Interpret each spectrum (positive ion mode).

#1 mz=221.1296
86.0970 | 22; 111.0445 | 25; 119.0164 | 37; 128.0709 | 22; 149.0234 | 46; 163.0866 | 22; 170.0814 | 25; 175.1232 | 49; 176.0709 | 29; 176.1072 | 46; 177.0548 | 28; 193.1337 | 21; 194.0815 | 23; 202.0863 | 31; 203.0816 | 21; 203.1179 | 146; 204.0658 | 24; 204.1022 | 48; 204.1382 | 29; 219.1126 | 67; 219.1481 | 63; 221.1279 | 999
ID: Main product ions: 204.1022 C12H14NO2+, 203.1179 C12H15N2O+, 175.1232 C11H15N2+. Ion formula C12H17N2O2+; adduct and structure open. RT 2.7 min.

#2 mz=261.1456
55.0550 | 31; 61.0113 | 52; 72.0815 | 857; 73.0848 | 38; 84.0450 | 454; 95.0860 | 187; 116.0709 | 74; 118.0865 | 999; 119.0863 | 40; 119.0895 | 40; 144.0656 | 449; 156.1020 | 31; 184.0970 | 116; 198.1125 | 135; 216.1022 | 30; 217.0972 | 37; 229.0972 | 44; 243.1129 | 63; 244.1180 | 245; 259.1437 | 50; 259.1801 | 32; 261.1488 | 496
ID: C11H21N2O5+; most likely C11H20N2O5 as [M+H]+. No structure assigned. Likely class: Carboxylic acids and derivatives. RT 2.8 min.
Possible structures for C11H20N2O5 [M+H]+ (probability): COC(=O)C(N)CCC(=O)NC(C(=O)O)C(C)C (in silico) (0.12); not listed (0.88)

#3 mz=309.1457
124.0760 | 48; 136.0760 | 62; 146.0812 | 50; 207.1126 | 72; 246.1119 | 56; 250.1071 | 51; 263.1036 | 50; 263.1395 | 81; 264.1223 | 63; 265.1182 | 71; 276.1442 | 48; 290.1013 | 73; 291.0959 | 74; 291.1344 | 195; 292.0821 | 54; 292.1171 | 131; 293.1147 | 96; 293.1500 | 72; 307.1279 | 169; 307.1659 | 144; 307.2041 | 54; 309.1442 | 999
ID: Ion formula C15H21N2O5+; adduct and structure open. RT 2.8 min.

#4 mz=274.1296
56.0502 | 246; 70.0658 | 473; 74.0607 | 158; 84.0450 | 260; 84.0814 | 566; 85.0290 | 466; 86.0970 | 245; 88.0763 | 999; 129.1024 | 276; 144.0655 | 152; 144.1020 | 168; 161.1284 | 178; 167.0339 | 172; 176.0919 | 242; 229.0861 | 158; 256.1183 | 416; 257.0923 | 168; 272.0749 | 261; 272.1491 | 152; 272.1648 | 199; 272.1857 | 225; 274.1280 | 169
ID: The ion is best explained as C12H20NO6+. RT 2.9 min.

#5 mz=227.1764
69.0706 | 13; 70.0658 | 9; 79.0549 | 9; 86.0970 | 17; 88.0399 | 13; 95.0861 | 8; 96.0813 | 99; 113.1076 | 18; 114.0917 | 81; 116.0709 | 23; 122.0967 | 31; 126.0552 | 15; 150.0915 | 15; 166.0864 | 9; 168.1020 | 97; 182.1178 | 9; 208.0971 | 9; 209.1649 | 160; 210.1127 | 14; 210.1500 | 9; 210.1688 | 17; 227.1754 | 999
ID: Main product ions: 209.1649 C12H21N2O+, 96.0813 C6H10N+. Ion formula C12H23N2O2+; adduct and structure open. RT 2.9 min.

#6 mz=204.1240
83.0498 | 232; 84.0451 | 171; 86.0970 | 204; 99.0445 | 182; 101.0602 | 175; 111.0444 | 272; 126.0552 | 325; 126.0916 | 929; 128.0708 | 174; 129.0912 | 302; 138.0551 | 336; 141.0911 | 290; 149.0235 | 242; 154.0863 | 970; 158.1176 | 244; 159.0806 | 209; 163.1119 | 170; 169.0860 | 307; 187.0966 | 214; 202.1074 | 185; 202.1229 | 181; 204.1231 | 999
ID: Peaks explained: 169.0860 C9H13O3+, 154.0863 C8H12NO2+, 138.0551 C7H8NO2+, 129.0912 C7H13O2+, 126.0916 C7H12NO+, 126.0552 C6H8NO2+. Ion formula C9H18NO4+; adduct and structure open. RT 2.9 min.

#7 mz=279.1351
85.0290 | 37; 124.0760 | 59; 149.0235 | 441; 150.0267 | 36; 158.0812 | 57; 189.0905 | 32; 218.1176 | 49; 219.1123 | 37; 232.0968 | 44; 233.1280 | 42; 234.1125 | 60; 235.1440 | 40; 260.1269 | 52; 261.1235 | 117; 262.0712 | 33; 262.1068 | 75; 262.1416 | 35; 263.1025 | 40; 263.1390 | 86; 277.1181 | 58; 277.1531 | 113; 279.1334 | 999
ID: Peaks explained: 262.1068 C14H16NO4+, 261.1235 C14H17N2O3+, 149.0235 C8H5O3+. Ion formula C14H19N2O4+; adduct and structure open. RT 2.9 min.

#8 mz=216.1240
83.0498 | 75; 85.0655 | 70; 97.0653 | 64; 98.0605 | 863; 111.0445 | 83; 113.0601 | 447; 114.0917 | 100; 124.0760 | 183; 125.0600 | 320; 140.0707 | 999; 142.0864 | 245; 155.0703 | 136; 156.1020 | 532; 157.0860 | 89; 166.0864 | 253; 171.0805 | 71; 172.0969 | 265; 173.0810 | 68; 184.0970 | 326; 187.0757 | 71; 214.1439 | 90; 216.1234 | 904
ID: Peaks explained: 140.0707 C7H10NO2+, 98.0605 C5H8NO+. Ion formula C10H18NO4+; adduct and structure open. RT 2.9 min.

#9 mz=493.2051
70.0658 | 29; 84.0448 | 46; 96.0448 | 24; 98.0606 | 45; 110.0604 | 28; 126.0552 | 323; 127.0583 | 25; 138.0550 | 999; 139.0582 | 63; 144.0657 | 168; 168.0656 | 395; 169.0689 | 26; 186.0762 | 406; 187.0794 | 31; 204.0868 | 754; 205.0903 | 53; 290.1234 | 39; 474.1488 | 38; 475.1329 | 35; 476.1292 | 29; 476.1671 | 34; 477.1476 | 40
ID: Fragment formulas: 204.0868 C8H14NO5+, 186.0762 C8H12NO4+, 168.0656 C8H10NO3+, 144.0657 C6H10NO3+, 138.0550 C7H8NO2+, 126.0552 C6H8NO2+. C20H33N2O12+; most likely C20H32N2O12 as [M+H]+. No structure assigned. RT 2.9 min.

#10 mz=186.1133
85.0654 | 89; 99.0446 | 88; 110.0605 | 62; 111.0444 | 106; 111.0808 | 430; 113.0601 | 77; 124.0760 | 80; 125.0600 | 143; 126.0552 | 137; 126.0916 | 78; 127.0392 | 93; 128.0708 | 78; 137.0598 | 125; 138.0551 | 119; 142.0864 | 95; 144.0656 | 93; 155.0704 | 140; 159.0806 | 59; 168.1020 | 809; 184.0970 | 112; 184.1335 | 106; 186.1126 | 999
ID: Fragments: 168.1020 C9H14NO2+, 155.0704 C8H11O3+, 125.0600 C7H9O2+, 111.0808 C7H11O+. Ion formula C9H16NO3+; adduct and structure open. RT 2.9 min.

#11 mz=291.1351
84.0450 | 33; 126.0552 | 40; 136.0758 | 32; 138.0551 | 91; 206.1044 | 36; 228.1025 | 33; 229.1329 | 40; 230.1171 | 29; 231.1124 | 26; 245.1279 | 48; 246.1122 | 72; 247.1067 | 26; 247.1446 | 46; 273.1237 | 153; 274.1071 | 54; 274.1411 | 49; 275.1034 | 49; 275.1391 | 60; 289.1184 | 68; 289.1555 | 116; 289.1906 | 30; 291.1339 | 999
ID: Ion formula C15H19N2O4+; adduct and structure open. RT 2.9 min.

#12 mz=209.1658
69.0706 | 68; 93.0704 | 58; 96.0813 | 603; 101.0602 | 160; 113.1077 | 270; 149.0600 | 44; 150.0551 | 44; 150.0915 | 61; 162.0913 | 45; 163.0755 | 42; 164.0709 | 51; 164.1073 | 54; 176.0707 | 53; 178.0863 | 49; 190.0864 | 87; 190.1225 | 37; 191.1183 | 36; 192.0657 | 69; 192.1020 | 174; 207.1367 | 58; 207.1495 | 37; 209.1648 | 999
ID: Ion formula C12H21N2O+; adduct and structure open. RT 2.9 min.

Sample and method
Listed for the study as a whole: Synechococcus, environmental samples
Acquired on: Q Exactive HF-X
Preparation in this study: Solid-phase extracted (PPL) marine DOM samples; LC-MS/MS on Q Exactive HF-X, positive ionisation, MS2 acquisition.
Method: positive mode, MS2, Q Exactive HF-X
Project: DOM Interlab-LCMS 2021 - lab 18
